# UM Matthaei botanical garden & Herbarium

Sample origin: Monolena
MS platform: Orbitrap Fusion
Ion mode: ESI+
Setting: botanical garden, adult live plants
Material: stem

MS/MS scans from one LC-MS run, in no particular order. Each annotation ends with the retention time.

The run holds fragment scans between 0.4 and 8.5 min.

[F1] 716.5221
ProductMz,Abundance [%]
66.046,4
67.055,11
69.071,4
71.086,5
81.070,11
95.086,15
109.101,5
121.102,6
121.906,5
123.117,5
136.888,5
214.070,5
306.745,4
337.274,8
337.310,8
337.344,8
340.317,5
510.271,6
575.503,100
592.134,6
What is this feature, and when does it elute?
PE 34:2, C39H74NO8P, [M+H]+; phosphatidylethanolamine by its class-specific fragments. Sum composition; the individual chains are not resolved. Observed at 7.30 min.
Peak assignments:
  67.055 C5H7+
  69.071 C5H9+
  71.086 C5H11+
  81.070 C6H9+
  95.086 C7H11+
  109.101 C8H13+
  121.102 C9H13+
  123.117 C9H15+
  214.070 C9H12NO5+
  337.274 C21H37O3+
  337.310 C22H41O2+
  575.503 C37H67O4+ (loss of C2H8NO4P)

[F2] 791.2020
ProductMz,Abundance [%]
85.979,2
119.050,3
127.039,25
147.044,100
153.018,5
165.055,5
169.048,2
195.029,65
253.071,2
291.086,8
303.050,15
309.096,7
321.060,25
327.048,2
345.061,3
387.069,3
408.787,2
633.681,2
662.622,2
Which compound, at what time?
Ion formula C36H39O20+; adduct and structure open. Observed at 3.95 min.
Peak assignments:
  127.039 C6H7O3+
  147.044 C9H7O2+
  153.018 C7H5O4+
  165.055 C9H9O3+
  195.029 C9H7O5+
  291.086 C15H15O6+
  303.050 C15H11O7+
  309.096 C15H17O7+
  321.060 C15H13O8+

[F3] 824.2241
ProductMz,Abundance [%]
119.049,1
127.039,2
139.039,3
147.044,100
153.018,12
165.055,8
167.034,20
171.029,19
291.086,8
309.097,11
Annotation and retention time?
Ion C36H42NO21+, likely [M+NH4]+ of C36H38O21; structure open. Observed at 4.35 min.
Peak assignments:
  147.044 C9H7O2+
  153.018 C7H5O4+
  165.055 C9H9O3+
  167.034 C8H7O4+
  171.029 C7H7O5+
  291.086 C15H15O6+
  309.097 C15H17O7+

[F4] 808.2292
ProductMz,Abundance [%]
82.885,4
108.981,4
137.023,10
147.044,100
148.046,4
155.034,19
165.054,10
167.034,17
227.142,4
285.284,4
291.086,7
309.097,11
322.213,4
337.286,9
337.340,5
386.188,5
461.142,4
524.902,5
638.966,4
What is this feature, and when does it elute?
Ion C36H42NO20+, likely [M+NH4]+ of C36H38O20; structure open. Observed at 4.48 min.
Peak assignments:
  137.023 C7H5O3+
  147.044 C9H7O2+
  155.034 C7H7O4+
  165.054 C9H9O3+
  167.034 C8H7O4+
  291.086 C15H15O6+
  309.097 C15H17O7+

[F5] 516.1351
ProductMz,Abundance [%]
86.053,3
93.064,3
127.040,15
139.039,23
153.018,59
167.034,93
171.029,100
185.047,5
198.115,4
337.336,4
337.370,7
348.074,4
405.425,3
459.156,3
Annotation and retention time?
Ion C21H26NO14+, likely [M+NH4]+ of C21H22O14; structure open. Observed at 3.36 min.
Peak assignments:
  127.040 C6H7O3+
  139.039 C7H7O3+
  153.018 C7H5O4+
  167.034 C8H7O4+
  171.029 C7H7O5+

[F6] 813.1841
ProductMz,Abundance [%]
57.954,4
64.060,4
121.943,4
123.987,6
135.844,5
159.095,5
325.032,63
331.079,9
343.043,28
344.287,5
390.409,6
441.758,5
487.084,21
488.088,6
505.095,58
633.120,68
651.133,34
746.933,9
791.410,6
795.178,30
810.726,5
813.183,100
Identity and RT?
Ion C36H38NaO20+, likely [M+Na]+ of C36H38O20; structure open. Observed at 4.01 min.
Peak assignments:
  325.032 C15H10NaO7+
  331.079 C15H16NaO7+
  487.084 C21H20NaO12+
  505.095 C21H22NaO13+
  633.120 C30H26NaO14+ (loss of C6H12O6)
  651.133 C30H28NaO15+ (loss of C6H10O5)
  795.178 C36H36NaO19+ (loss of H2O)
  813.183 C36H38NaO20+ (precursor)

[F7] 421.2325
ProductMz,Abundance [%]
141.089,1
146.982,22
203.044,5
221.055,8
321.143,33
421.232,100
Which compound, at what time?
Ion C18H39NaO7P+, likely [M+Na]+ of C18H39O7P; structure open. Class: Organic phosphoric acids and derivatives. Observed at 8.21 min.
Structure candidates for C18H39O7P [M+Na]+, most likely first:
  Tri(butoxyethyl)phosphate, CCCCOCCOP(=O)(OCCOCCCC)OCCOCCCC (17%)
  none of these (83%)
Peak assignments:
  146.982 C2H5NaO4P+
  203.044 C6H13NaO4P+
  221.055 C6H15NaO5P+
  321.143 C12H27NaO6P+ (loss of C6H12O)
  421.232 C18H39NaO7P+ (precursor)

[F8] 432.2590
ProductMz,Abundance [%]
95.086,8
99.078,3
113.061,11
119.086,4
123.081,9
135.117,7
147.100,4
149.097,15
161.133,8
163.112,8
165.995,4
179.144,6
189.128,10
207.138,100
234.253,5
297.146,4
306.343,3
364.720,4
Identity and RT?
Ion C21H38NO8+, likely [M+NH4]+ of C21H34O8; structure open. Observed at 3.95 min.
Peak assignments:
  95.086 C7H11+
  113.061 C6H9O2+
  123.081 C8H11O+
  135.117 C10H15+
  149.097 C10H13O+
  161.133 C12H17+
  163.112 C11H15O+
  189.128 C13H17O+
  207.138 C13H19O2+

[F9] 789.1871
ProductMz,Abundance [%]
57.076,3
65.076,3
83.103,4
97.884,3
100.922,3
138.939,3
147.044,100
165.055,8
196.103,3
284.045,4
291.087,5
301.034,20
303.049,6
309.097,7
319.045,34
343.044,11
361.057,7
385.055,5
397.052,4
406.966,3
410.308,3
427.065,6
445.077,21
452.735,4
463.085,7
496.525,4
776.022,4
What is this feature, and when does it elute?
Ion C36H37O20+, likely [M+H]+ of C36H36O20; structure open. Class: Flavonoids. Observed at 4.58 min.
Peak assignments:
  147.044 C9H7O2+
  165.055 C9H9O3+
  291.087 C15H15O6+
  301.034 C15H9O7+
  303.049 C15H11O7+
  309.097 C15H17O7+
  319.045 C15H11O8+
  343.044 C17H11O8+
  361.057 C17H13O9+
  385.055 C19H13O9+
  427.065 C21H15O10+
  445.077 C21H17O11+
  463.085 C21H19O12+

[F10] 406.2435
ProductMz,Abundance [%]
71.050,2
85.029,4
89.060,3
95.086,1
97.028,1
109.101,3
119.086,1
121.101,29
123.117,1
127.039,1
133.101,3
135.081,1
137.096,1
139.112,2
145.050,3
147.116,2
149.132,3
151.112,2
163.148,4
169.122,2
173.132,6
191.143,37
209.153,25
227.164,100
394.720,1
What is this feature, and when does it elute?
Ion C19H36NO8+, likely [M+NH4]+ of C19H32O8; structure open. Observed at 4.38 min.
Peak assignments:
  85.029 C4H5O2+
  121.101 C9H13+
  173.132 C13H17+
  191.143 C13H19O+
  209.153 C13H21O2+ (loss of C6H15NO6)
  227.164 C13H23O3+ (loss of C6H13NO5)

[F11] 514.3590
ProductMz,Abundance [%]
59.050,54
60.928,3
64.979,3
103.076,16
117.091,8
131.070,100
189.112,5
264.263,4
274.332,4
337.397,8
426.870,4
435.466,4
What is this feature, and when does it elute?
Ion C24H52NO10+, likely [M+NH4]+ of C24H48O10; structure open. Observed at 6.78 min.
Structure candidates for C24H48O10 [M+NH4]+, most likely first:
  CC(O)COC(C)COC(C)COC(C)COC(C)COC(C)COC(C)COC(C)C(=O)O (in silico) (16%)
  CC(O)COC(C)COC(C)COC(C)C(=O)OC(C)COC(C)COC(C)COC(C)CO (8%)
  CC(O)COC(C)COC(C)COC(C)COC(C)COC(C)COC(C)COCCC(=O)O (4%)
  none of these (72%)
Peak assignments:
  59.050 C3H7O+
  103.076 C5H11O2+
  117.091 C6H13O2+
  131.070 C6H11O3+
  189.112 C9H17O4+

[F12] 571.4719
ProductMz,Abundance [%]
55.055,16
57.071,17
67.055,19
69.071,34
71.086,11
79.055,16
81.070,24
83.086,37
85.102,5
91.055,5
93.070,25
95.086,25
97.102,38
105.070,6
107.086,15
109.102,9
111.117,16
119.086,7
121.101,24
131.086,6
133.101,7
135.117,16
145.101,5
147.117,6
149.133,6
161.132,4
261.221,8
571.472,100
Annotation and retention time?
Ion formula C37H63O4+; adduct and structure open. Class: Glycerolipids. Observed at 8.41 min.
Peak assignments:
  55.055 C4H7+
  57.071 C4H9+
  67.055 C5H7+
  69.071 C5H9+
  71.086 C5H11+
  79.055 C6H7+
  81.070 C6H9+
  83.086 C6H11+
  85.102 C6H13+
  91.055 C7H7+
  93.070 C7H9+
  95.086 C7H11+
  97.102 C7H13+
  105.070 C8H9+
  107.086 C8H11+
  109.102 C8H13+
  111.117 C8H15+
  119.086 C9H11+
  121.101 C9H13+
  131.086 C10H11+
  133.101 C10H13+
  135.117 C10H15+
  145.101 C11H13+
  147.117 C11H15+
  149.133 C11H17+
  161.132 C12H17+
  261.221 C18H29O+
  571.472 C37H63O4+ (precursor)

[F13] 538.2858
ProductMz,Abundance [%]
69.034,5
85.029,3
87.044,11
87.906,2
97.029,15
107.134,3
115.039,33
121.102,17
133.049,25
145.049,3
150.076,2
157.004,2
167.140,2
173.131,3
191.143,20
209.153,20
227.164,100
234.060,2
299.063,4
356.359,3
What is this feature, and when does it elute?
Ion C24H44NO12+, likely [M+NH4]+ of C24H40O12; structure open. Observed at 4.27 min.
Peak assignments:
  69.034 C4H5O+
  87.044 C4H7O2+
  97.029 C5H5O2+
  115.039 C5H7O3+
  121.102 C9H13+
  133.049 C5H9O4+
  191.143 C13H19O+
  209.153 C13H21O2+
  227.164 C13H23O3+
